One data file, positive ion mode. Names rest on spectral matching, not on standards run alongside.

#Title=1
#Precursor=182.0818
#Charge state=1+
87.0442[16]; 91.0544[6] C7H7+ (loss of C2H5NO3); 95.0493[2] C6H7O+ (loss of C3H5NO2); 96.0445[18]; 113.9640[7]; 119.0495[22] C8H7O+ (loss of CH5NO2); 120.0529[2]; 123.0444[37] C7H7O2+ (loss of C2H5NO); 124.0477[3]; 136.0762[100] C8H10NO+ (loss of CH2O2);
137.0795[10]; 141.9590[2]; 147.0445[20] C9H7O2+ (loss of H2O + NH3); 148.0478[2]; 165.0550[41] C9H9O3+ (loss of NH3); 166.0583[4]; 182.0817[30] C9H12NO3+ (precursor)
Annotation: Tyrosine, C9H11NO3, [M+H]+, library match (level 2). SMILES NC(Cc1ccc(O)cc1)C(=O)O. Class: Organic acids and derivatives > Carboxylic acids and derivatives. Elutes at 0.3 min.

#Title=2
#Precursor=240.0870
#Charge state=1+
55.0548[11] C4H7+; 70.0655[2]; 83.0494[4] C5H7O+; 84.0810[4]; 101.0599[22] C5H9O2+; 111.0443[9] C6H7O2+; 112.0396[4] C5H6NO2+; 122.0240[3]; 130.0867[4]; 136.0762[6] C8H10NO+;
140.0347[100] C6H6NO3+; 141.0380[7]; 150.0553[2]; 194.0819[5] C10H12NO3+ (loss of CH2O2); 212.1035[3]; 224.0909[4]; 240.0870[16] C11H14NO5+ (precursor)
Annotation: Likely formula C11H13NO5 ([M+H]+, ion C11H14NO5+). Class: Pyridines and derivatives. Elutes at 0.4 min.

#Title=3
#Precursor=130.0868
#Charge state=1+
58.0657[2]; 59.0735[2]; 60.0562[4]; 70.0656[2]; 70.9801[3]; 72.0812[10] C4H10N+ (loss of C2H2O2); 84.0116[5]; 84.0447[41] C4H6NO+ (loss of C2H6O); 84.0811[100] C5H10N+ (loss of CH2O2); 85.0480[2];
85.0762[5]; 85.0844[6]; 86.0967[4]; 87.0443[4]; 88.9905[4]; 102.0221[5]; 107.0011[2]; 112.0066[4]; 112.1124[3]; 114.0918[2];
114.1030[3]; 130.0868[46] C6H12NO2+ (precursor)
Annotation: Likely formula C6H11NO2 ([M+H]+, ion C6H12NO2+). Class: Carboxylic acids and derivatives. Elutes at 0.2 min.
Candidates for C6H11NO2 [M+H]+, with the chance of each: 0.34 Pipecolic acid, O=C(O)C1CCCCN1; 0.66 not listed

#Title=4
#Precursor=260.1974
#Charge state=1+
69.0703[4] C5H9+; 84.0446[2]; 84.0810[61] C5H10N+; 85.0286[3]; 85.0844[3]; 86.0966[100] C5H12N+; 87.0999[3]; 101.1076[3]; 129.1026[13] C6H13N2O+; 130.0504[6] C5H8NO3+;
130.0867[5] C6H12NO2+; 147.0768[5] C5H11N2O3+; 147.1132[8] C6H15N2O2+; 148.0608[17]; 243.1707[8] C12H23N2O3+ (loss of NH3); 260.1973[14] C12H26N3O3+ (precursor)
Annotation: Ion formula C12H26N3O3+; adduct and structure open. Elutes at 0.4 min.

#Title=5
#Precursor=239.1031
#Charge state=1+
55.0548[8]; 70.0655[8] C4H8N+; 84.0810[12] C5H10N+; 85.0650[6]; 86.0966[5] C5H12N+; 101.0600[17]; 102.0916[5]; 108.0447[15]; 110.0604[12]; 122.0604[23];
123.0444[8] C7H7O2+; 129.1027[9]; 136.0762[100] C8H10NO+; 137.0795[9]; 140.0347[13] C6H6NO3+ (loss of C5H9NO); 140.0693[6]; 147.0446[5] C9H7O2+ (loss of C2H8N2O2); 152.0710[5]; 165.0550[48] C9H9O3+ (loss of C2H6N2O); 166.0583[6];
182.0818[61] C9H12NO3+ (loss of C2H3NO); 183.0851[8]; 193.0980[36] C10H13N2O2+ (loss of CH2O2); 194.0821[7] C10H12NO3+ (loss of CH3NO); 194.1183[7]; 222.0766[6] C11H12NO4+ (loss of NH3); 222.1130[10]; 239.1029[17] C11H15N2O4+ (precursor)
Annotation: Tentative: Gly-Tyr (C11H14N2O4, [M+H]+), NCC(=O)NC(Cc1ccc(O)cc1)C(=O)O, or a close isomer. Elutes at 0.5 min.

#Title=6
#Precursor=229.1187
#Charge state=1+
60.0813[13] C3H10N+; 70.0655[59] C4H8N+; 72.0811[97] C4H10N+; 81.0338[27] C5H5O+; 84.0446[76] C4H6NO+; 86.0966[9] C5H12N+; 90.0551[12] C3H8NO2+; 98.0602[10] C5H8NO+; 100.0758[38] C5H10NO+; 115.0869[19] C5H11N2O+;
116.0709[10] C5H10NO2+; 118.0865[63] C5H12NO2+; 124.0761[9] C7H10NO+; 138.0919[11] C8H12NO+ (loss of C2H5NO3); 140.0711[8] C7H10NO2+ (loss of C3H7NO2); 142.0867[59] C7H12NO2+ (loss of C3H5NO2); 155.1181[9] C8H15N2O+ (loss of C2H2O3); 159.0766[19] C6H11N2O3+ (loss of C4H6O); 175.0870[13] C10H11N2O+ (loss of 3 H2O); 182.0817[12] C9H12NO3+ (loss of CH5NO);
183.1134[100] C9H15N2O2+ (loss of CH2O2); 184.1087[41]; 184.1168[12]; 193.0979[23] C10H13N2O2+ (loss of 2 H2O); 211.1082[31] C10H15N2O3+ (loss of H2O); 212.0924[10] C10H14NO4+ (loss of NH3); 212.1035[9]; 229.1188[65] C10H17N2O4+ (precursor)
Annotation: Likely formula C10H16N2O4 ([M+H]+, ion C10H17N2O4+). Class: Carboxylic acids and derivatives. Elutes at 0.4 min.
Candidates for C10H16N2O4 [M+H]+, with the chance of each: 0.19 Pyroglutamylvaline, CC(C)C(NC(=O)C1CCC(=O)N1)C(=O)O; 0.03 3-(3,6-dioxo-5-propan-2-ylpiperazin-2-yl)propanoic acid, CC(C)C1NC(=O)C(CCC(=O)O)NC1=O; 0.78 not listed

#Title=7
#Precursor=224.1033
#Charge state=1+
55.0548[4] C4H7+; 83.0494[3]; 84.0810[3]; 88.0759[2]; 101.0600[8] C5H9O2+; 108.0446[6] C6H6NO+; 111.0443[4] C6H7O2+; 112.0508[62] C4H6N3O+; 113.0542[3]; 114.0665[6] C4H8N3O+;
122.0604[8] C7H8NO+; 123.0920[7] C7H11N2+; 125.0714[2]; 126.0554[2]; 136.0762[3]; 150.0553[3]; 163.0744[3]; 163.0868[4]; 164.0822[20] C8H10N3O+ (loss of C2H4O2); 165.0662[3];
178.0867[12]; 178.0980[3]; 179.0820[6] C9H11N2O2+ (loss of CH3NO); 179.1184[3]; 206.0929[100] C10H12N3O2+ (loss of H2O); 207.0966[12]; 207.1124[3]; 208.0976[2]
Annotation: Likely formula C10H13N3O3 ([M+H]+, ion C10H14N3O3+). Elutes at 0.5 min.

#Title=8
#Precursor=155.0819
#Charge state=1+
95.0606[48] C5H7N2+ (loss of C2H4O2); 96.0639[3]; 109.0763[10] C6H9N2+ (loss of CH2O2); 110.0716[8]; 110.0842[4]; 122.0717[2]; 137.0715[100] C7H9N2O+ (loss of H2O); 138.0747[8]; 155.0818[96] C7H11N2O2+ (precursor)
Annotation: Ion formula C7H11N2O2+; adduct and structure open. Elutes at 0.3 min.

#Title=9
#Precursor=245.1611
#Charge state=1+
60.0562[5]; 70.0656[35] C4H8N+; 71.0495[5] C4H7O+; 72.0812[26] C4H10N+; 84.0446[12]; 84.0810[16]; 86.0966[23]; 88.0759[4] C4H10NO+; 100.0759[7]; 112.0872[9] C5H10N3+;
113.0712[8] C5H9N2O+; 115.0869[16] C5H11N2O+; 116.0710[22] C5H10NO2+; 118.0866[12]; 128.0710[4]; 129.1027[5]; 130.0867[7]; 132.0660[6]; 154.0867[5]; 158.0820[9];
158.0927[30] C6H12N3O2+ (loss of C4H9NO); 175.1194[24] C6H15N4O2+ (loss of C4H6O); 183.1134[16]; 185.1290[11] C9H17N2O2+ (loss of CH4N2O); 186.1131[27] C9H16NO3+ (loss of CH5N3); 228.1346[24] C10H18N3O3+ (loss of NH3); 229.1187[8]; 245.1612[100] C10H21N4O3+ (precursor)
Annotation: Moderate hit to C4:0 N-Acyl Arginine, CCCC(=O)NC(CCCN=C(N)N)C(=O)O; C10H20N4O3 as [M+H]+. The formula is firmer than the structure. Elutes at 0.5 min.

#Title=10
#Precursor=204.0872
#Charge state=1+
60.0449[36] C2H6NO+; 70.0655[17] C4H8N+; 72.0812[19] C4H10N+; 84.0446[36] C4H6NO+; 84.0810[8] C5H10N+; 87.0555[3]; 112.0760[4] C6H10NO+ (loss of C2H4O4); 112.0872[6]; 114.0553[25] C5H8NO2+ (loss of C3H6O3); 114.0917[4];
118.0866[28] C5H12NO2+ (loss of C3H2O3); 126.0554[4]; 129.1027[3]; 130.0504[35] C5H8NO3+ (loss of C3H6O2); 130.0868[3]; 138.0555[10] C7H8NO2+ (loss of CH6O3); 140.0711[16] C7H10NO2+ (loss of CH2O2 + H2O); 140.1075[4]; 142.0504[32] C6H8NO3+ (loss of C2H6O2); 143.0536[2];
144.0660[5] C6H10NO3+ (loss of C2H4O2); 158.0815[5] C7H12NO3+ (loss of CH2O2); 159.1131[24]; 168.0659[8] C8H10NO3+ (loss of 2 H2O); 186.0767[100] C8H12NO4+ (loss of H2O); 187.0801[11]; 187.1083[4]; 204.0873[12] C8H14NO5+ (precursor)
Annotation: Ion formula C8H14NO5+; adduct and structure open. Class: Carboxylic acids and derivatives. Elutes at 0.3 min.

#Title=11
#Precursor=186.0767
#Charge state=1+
69.0703[4]; 70.0656[3]; 84.0446[10] C4H6NO+; 84.0810[7] C5H10N+; 86.0967[19] C5H12N+ (loss of C3O4); 98.0603[3]; 112.0760[25] C6H10NO+ (loss of C2H2O3); 116.0710[4]; 124.0761[3]; 126.0554[30] C6H8NO2+ (loss of C2H4O2);
127.0587[3]; 128.0710[5] C6H10NO2+ (loss of C2H2O2); 129.1027[4]; 130.0504[3]; 130.0868[5] C6H12NO2+ (loss of C2O2); 140.0711[100] C7H10NO2+ (loss of CH2O2); 140.1075[3]; 141.0551[3]; 141.0744[9]; 142.0867[5] C7H12NO2+ (loss of CO2);
142.1231[16]; 147.1132[4]; 150.0553[8] C8H8NO2+ (loss of 2 H2O); 167.0536[3]; 168.0659[4] C8H10NO3+ (loss of H2O); 169.0611[5]; 170.0816[9]; 186.0767[14] C8H12NO4+ (precursor)
Annotation: Ion formula C8H12NO4+; adduct and structure open. Elutes at 0.4 min.
Candidates for C8H11NO4 [M+H]+, with the chance of each: 0.23 1-(2-oxopropanoyl)pyrrolidine-2-carboxylic acid, CC(=O)C(=O)N1CCCC1C(=O)O; 0.77 not listed

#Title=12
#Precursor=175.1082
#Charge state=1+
55.0548[2] C4H7+; 57.0453[4]; 70.0656[8] C4H8N+; 71.0608[4]; 72.0812[100] C4H10N+ valine immonium; 73.0845[5]; 87.0443[6] C4H7O2+ (loss of C3H8N2O); 98.0603[3] C5H8NO+ (loss of C2H7NO2); 104.0708[4] C4H10NO2+ (loss of C3H5NO); 113.0712[7] C5H9N2O+ (loss of C2H6O2);
114.0553[2] C5H8NO2+ (loss of C2H7NO); 115.0870[4] C5H11N2O+ (loss of C2H4O2); 116.0709[5] C5H10NO2+ (*NC(C(=O)O)C(C)C); 118.0866[68] C5H12NO2+ (*NC(C(=O)O)C(C)C); 119.0900[4]; 128.0710[3] C6H10NO2+ (loss of CH5NO); 129.1026[80] C6H13N2O+ (loss of CH2O2); 130.1060[6]; 130.1231[12]; 156.0659[2];
157.0976[2] C7H13N2O2+ (loss of H2O); 158.0815[3]; 159.0767[11] C6H11N2O3+ (loss of CH4); 175.1083[4] C7H15N2O3+ (precursor)
Annotation: [M+H]+ of Gly-Val (C7H14N2O3); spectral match. CC(C)C(NC(=O)CN)C(=O)O. Elutes at 0.4 min.

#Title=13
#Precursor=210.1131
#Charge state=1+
55.0548[9] C4H7+; 58.0657[4] C3H8N+; 70.0655[4] C4H8N+; 84.0810[3]; 95.0493[3]; 101.0600[17] C5H9O2+; 109.0763[7]; 110.0603[5] C6H8NO+; 111.0556[12]; 119.0495[25] C8H7O+ (loss of C3H9NO2);
123.0444[61] C7H7O2+ (loss of C4H9NO); 124.0478[6]; 147.0445[37] C9H7O2+ (loss of C2H9NO); 150.0553[7] C8H8NO2+ (loss of C3H8O); 164.0823[7]; 164.1074[59] C10H14NO+ (loss of CH2O2); 165.0550[88] C9H9O3+ (loss of C2H7N); 165.1108[7]; 166.0583[10]; 166.0867[4] C9H12NO2+ (loss of C2H4O);
166.0977[4]; 167.0818[7]; 176.0710[4] C10H10NO2+ (loss of CH6O); 192.0662[5]; 193.0980[8]; 194.0820[8] C10H12NO3+ (loss of CH4); 195.0771[4]; 210.1131[100] C11H16NO3+ (precursor)
Annotation: Likely formula C11H15NO3 ([M+H]+, ion C11H16NO3+). Class: Carboxylic acids and derivatives. Elutes at 0.4 min.
Candidates for C11H15NO3 [M+H]+, with the chance of each: 0.24 CN(C)C(Cc1ccc(O)cc1)C(=O)O; 0.76 not listed

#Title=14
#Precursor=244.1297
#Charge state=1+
60.0562[15]; 70.0655[89] C4H8N+; 71.0495[14] C4H7O+; 72.0812[27] C4H10N+; 84.0446[13] C4H6NO+; 84.0810[57] C5H10N+; 86.0967[33] C5H12N+; 88.0759[12] C4H10NO+; 100.0759[54] C5H10NO+; 112.0872[25] C5H10N3+;
113.0712[21] C5H9N2O+; 114.0917[13] C6H12NO+; 114.1029[13] C5H12N3+; 115.0870[43] C5H11N2O+; 116.0710[67] C5H10NO2+; 129.1027[13] C6H13N2O+; 130.0868[18] C6H12NO2+; 158.0927[96] C6H12N3O2+ (loss of C4H6O2); 175.1195[78]; 180.1023[22];
185.1291[32] C9H17N2O2+ (loss of CHNO2); 186.1131[79] C9H16NO3+ (loss of CH2N2O); 196.0977[15]; 198.1244[100] C9H16N3O2+ (loss of CH2O2); 199.1449[18]; 227.1027[14] C10H15N2O4+ (loss of NH3); 228.1346[77]; 244.1289[58] C10H18N3O4+ (precursor)
Annotation: Likely formula C10H17N3O4 ([M+H]+, ion C10H18N3O4+). Class: Carboxylic acids and derivatives. Elutes at 0.4 min.
Candidates for C10H17N3O4 [M+H]+, with the chance of each: 0.05 NCCCC(NC(=O)C1CCC(=O)N1)C(=O)O (in silico); 0.04 Prolyl-Gamma-glutamate, NC(CCC(=O)NC(=O)C1CCCN1)C(=O)O; 0.04 Pro-Gln, NC(=O)CCC(NC(=O)C1CCCN1)C(=O)O; 0.87 not listed

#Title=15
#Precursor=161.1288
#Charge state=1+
55.0548[25] C4H7+; 56.0582[2]; 58.0655[2]; 59.0497[4]; 60.0813[77] C3H10N+; 61.0846[4]; 70.0655[4] C4H8N+ (loss of C3H9NO2); 83.0494[9] C5H7O+ (loss of C2H10N2O); 84.0446[3]; 84.0810[3];
90.0551[3]; 98.0603[3]; 101.0600[100] C5H9O2+ (loss of C2H8N2); 102.0553[5] C4H8NO2+ (loss of C3H9N); 102.0633[12]; 102.0916[3]; 103.0392[7]; 116.0710[5] C5H10NO2+ (loss of C2H7N); 126.0917[2]; 130.0868[3];
133.0351[7]; 144.0661[2]; 144.1023[2]
Annotation: Ion formula C7H17N2O2+; adduct and structure open. Elutes at 0.2 min.

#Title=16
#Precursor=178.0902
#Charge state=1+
58.0657[6] C3H8N+; 60.0813[3]; 61.0112[5] C2H5S+; 70.0656[5] C4H8N+; 75.0444[3]; 80.0498[2]; 84.0811[18] C5H10N+ (loss of C2H6O2S); 85.0287[3]; 86.0967[6] C5H12N+ (loss of C2H4O2S); 87.0265[7] C4H7S+ (loss of C3H9NO2);
87.0443[8] C4H7O2+ (loss of C3H9NS); 102.0552[9] C4H8NO2+ (loss of C3H8S); 121.0652[19]; 130.0868[20] C6H12NO2+ (loss of CH4S); 132.0847[25] C6H14NS+ (loss of CH2O2); 133.0323[100] C5H9O2S+ (loss of C2H7N); 133.0765[17]; 134.0356[6]; 159.0292[2]; 178.0896[26] C7H16NO2S+ (precursor)
Annotation: Likely formula C7H15NO2S ([M+H]+, ion C7H16NO2S+). Class: Carboxylic acids and derivatives. Elutes at 0.4 min.
Candidates for C7H15NO2S [M+H]+, with the chance of each: 0.35 2-(dimethylamino)-4-methylsulfanylbutanoic acid, CSCCC(C(=O)O)N(C)C; 0.06 2-(ethylamino)-4-methylsulfanylbutanoic acid, CCNC(CCSC)C(=O)O; 0.59 not listed

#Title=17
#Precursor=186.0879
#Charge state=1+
70.0655[11] C4H8N+; 72.0448[3] C3H6NO+; 72.0812[3] C4H10N+; 84.0446[3] C4H6NO+; 84.0810[3] C5H10N+; 86.0967[2]; 87.0555[7] C3H7N2O+ (loss of C4H5NO2); 94.0654[1]; 100.0759[1]; 113.0001[2];
114.0666[6] C4H8N3O+ (loss of C3H4O2); 115.0506[9] C4H7N2O2+ (loss of C3H5NO); 116.0710[44] C5H10NO2+ (loss of C2H2N2O); 126.0666[2] C5H8N3O+ (loss of C2H4O2); 128.0710[12] C6H10NO2+ (loss of CH2N2O); 128.1074[2]; 130.0868[1]; 138.0555[3]; 140.0824[13] C6H10N3O+ (loss of CH2O2); 140.1075[2];
142.0867[6]; 144.0659[1]; 144.0772[1]; 158.0927[7] C6H12N3O2+ (loss of CO); 167.0820[1]; 168.0771[5] C7H10N3O2+ (loss of H2O); 168.1023[2]; 186.0880[100] C7H12N3O3+ (precursor)
Annotation: Ion formula probably C7H12N3O3+. Elutes at 0.3 min.

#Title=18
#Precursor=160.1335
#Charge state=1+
55.0548[9] C4H7+; 60.0813[24] C3H10N+; 70.0656[16] C4H8N+ (loss of C4H10O2); 72.9375[5]; 81.0338[9] C5H5O+ (loss of C3H13NO); 83.0494[6] C5H7O+ (loss of C3H11NO); 87.0442[3] C4H7O2+ (loss of C4H11N); 90.9479[3]; 97.0650[3] C6H9O+ (loss of C2H9NO); 98.0603[4] C5H8NO+ (loss of C3H10O);
100.0395[32]; 100.0759[18] C5H10NO+ (loss of C3H8O); 101.0600[38] C5H9O2+ (loss of C3H9N); 113.0712[10]; 113.9640[26]; 114.0553[4]; 114.0746[3]; 114.1281[21] C7H16N+ (loss of CH2O2); 115.0393[8]; 116.0710[5] C5H10NO2+ (loss of C3H8);
125.0602[3]; 128.0347[11]; 128.0710[11]; 131.9747[6]; 141.9591[3]; 142.0868[5]; 142.1231[5] C8H16NO+ (loss of H2O); 160.1335[100] C8H18NO2+ (precursor)
Annotation: Ion formula C8H18NO2+; adduct and structure open. Elutes at 0.5 min.

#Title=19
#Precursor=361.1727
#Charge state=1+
70.0655[15] C4H8N+; 72.0812[48] C4H10N+; 74.0604[10] C3H8NO+; 84.0447[23] C4H6NO+; 84.0810[24] C5H10N+; 86.0967[99] C5H12N+; 87.0555[11] C3H7N2O+; 88.0395[12] C3H6NO2+; 102.0552[16] C4H8NO2+; 118.0866[23] C5H12NO2+;
120.0659[16] C4H10NO3+; 129.0663[8] C5H9N2O2+; 129.1027[31] C6H13N2O+; 130.0504[10] C5H8NO3+; 134.0453[8] C4H8NO4+; 141.1028[16] C7H13N2O+; 147.0769[16] C5H11N2O3+; 155.1183[25] C8H15N2O+; 181.0613[7] C8H9N2O3+; 183.1135[23] C9H15N2O2+;
187.1446[8] C9H19N2O2+; 196.1451[12] C10H18N3O+; 197.1293[10] C10H17N2O2+; 200.1401[100] C9H18N3O2+; 201.1241[22] C9H17N2O3+; 201.1438[7]; 228.1348[17] C10H18N3O3+; 229.1186[10] C10H17N2O4+
Annotation: Likely formula C14H24N4O7 ([M+H]+, ion C14H25N4O7+). Elutes at 0.5 min.

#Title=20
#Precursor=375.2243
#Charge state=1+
70.0656[11] C4H8N+; 72.0812[17] C4H10N+; 84.0447[5] C4H6NO+; 84.0811[100] C5H10N+; 85.0844[6]; 86.0967[49] C5H12N+; 101.1076[6] C5H13N2+; 102.0552[5] C4H8NO2+; 116.0710[7] C5H10NO2+; 129.1027[94] C6H13N2O+;
130.0504[7] C5H8NO3+; 130.0868[62] C6H12NO2+; 131.0901[5]; 132.1024[10] C6H14NO2+; 141.1028[7] C7H13N2O+; 147.1133[72] C6H15N2O2+; 148.0609[9] C5H10NO4+; 156.1023[7] C8H14NO2+; 173.1290[6] C8H17N2O2+; 175.1194[8] C6H15N4O2+;
183.1135[11] C9H15N2O2+; 189.1240[5] C8H17N2O3+; 201.1241[55] C9H17N2O3+; 202.1276[7]; 229.1188[6] C10H17N2O4+; 242.1867[6] C12H24N3O2+; 260.1974[27] C12H26N3O3+; 375.2232[37] C16H31N4O6+ (precursor)
Annotation: Likely formula C16H30N4O6 ([M+H]+, ion C16H31N4O6+). Class: Polypeptides. Elutes at 0.3 min.
Candidates for C16H30N4O6 [M+H]+, with the chance of each: 0.27 aspartylleucyllysine, CC(C)CC(NC(=O)C(N)CC(=O)O)C(=O)NC(CCCCN)C(=O)O; 0.06 aspartylisoleucyllysine, CCC(C)C(NC(=O)C(N)CC(=O)O)C(=O)NC(CCCCN)C(=O)O; 0.04 leucylaspartyllysine, CC(C)CC(N)C(=O)NC(CC(=O)O)C(=O)NC(CCCCN)C(=O)O; 0.63 not listed

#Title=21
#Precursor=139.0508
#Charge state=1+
93.0449[7] C5H5N2+ (loss of CH2O2); 94.0653[2]; 95.0606[15] C5H7N2+ (loss of CO2); 96.0446[3]; 97.0398[1] C4H5N2O+ (loss of C2H2O); 112.0396[2]; 121.0400[69] C6H5N2O+ (loss of H2O); 122.0434[5]; 123.0556[2]; 139.0507[100] C6H7N2O2+ (precursor)
Annotation: Urocanic acid, C6H6N2O2, [M+H]+, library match (level 2). SMILES O=C(O)C=Cc1c[nH]cn1. Elutes at 0.3 min.

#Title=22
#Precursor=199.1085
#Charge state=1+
70.0656[19] C4H8N+; 72.0812[21] C4H10N+; 84.0446[4] C4H6NO+; 84.0810[9] C5H10N+; 86.0602[4] C4H8NO+; 86.0967[19] C5H12N+; 121.0764[5] C7H9N2+ (loss of C2H6O3); 125.0714[9] C6H9N2O+ (loss of C3H6O2); 126.0555[5] C6H8NO2+ (loss of C3H7NO); 128.0711[7] C6H10NO2+ (loss of C3H5NO);
130.0868[6] C6H12NO2+ (loss of C3H3NO); 133.0764[9] C8H9N2+ (loss of CH6O3); 135.0922[9] C8H11N2+ (loss of CH2O2 + H2O); 136.0762[6] C8H10NO+ (loss of CH5NO2); 137.0715[6] C7H9N2O+ (loss of C2H6O2); 139.0508[6] C6H7N2O2+ (loss of C3H8O); 140.0712[5] C7H10NO2+ (loss of C2H5NO); 151.0869[13] C8H11N2O+ (loss of CH4O2); 153.1026[22] C8H13N2O+ (loss of CH2O2); 154.0867[8] C8H12NO2+ (loss of CH3NO);
154.1229[5]; 163.0869[68] C9H11N2O+ (loss of 2 H2O); 164.0903[7]; 171.0880[8]; 181.0976[77] C9H13N2O2+ (loss of H2O); 182.0818[13] C9H12NO3+ (loss of NH3); 182.1009[7]; 199.1085[100] C9H15N2O3+ (precursor)
Annotation: Likely formula C9H14N2O3 ([M+H]+, ion C9H15N2O3+). Elutes at 0.4 min.
Candidates for C9H14N2O3 [M+H]+, with the chance of each: 0.08 2-Methyl-3-(2',3',4'-trihydroxybutyl)pyrazine, Cc1nccnc1CC(O)C(O)CO; 0.04 4-(6-methylpyrazin-2-yl)butane-1,2,3-triol, Cc1cncc(CC(O)C(O)CO)n1; 0.88 not listed

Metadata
Organism: Homo sapiens
Acquired on: Q Exactive
Study design: NIST research-grade test materials of homogenized human fecal material (vegan and omnivore; lyophilized and aqueous) were analysed by untracked LC-MS/MS in positive mode. The design compares material types and sample preparation protocols, with blanks and QC mixes run alongside.
Material form: lyophilized
Extract: methanol-water (1:1)
Treatment: omnivore diet
Method: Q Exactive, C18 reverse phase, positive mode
Material: feces
Project: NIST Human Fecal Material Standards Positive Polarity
